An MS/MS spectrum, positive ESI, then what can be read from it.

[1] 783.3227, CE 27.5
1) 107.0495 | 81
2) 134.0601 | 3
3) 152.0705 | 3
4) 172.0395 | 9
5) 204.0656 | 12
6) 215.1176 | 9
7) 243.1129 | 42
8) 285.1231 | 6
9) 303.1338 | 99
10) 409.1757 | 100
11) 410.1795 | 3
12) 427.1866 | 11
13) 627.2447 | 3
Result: Not annotated.

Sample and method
Source given for the study: Cucurbita moschata
MS platform: Q Exactive
Project: Reference metabolome of Cucurbita moschata, several tissues, redundant spectra removed
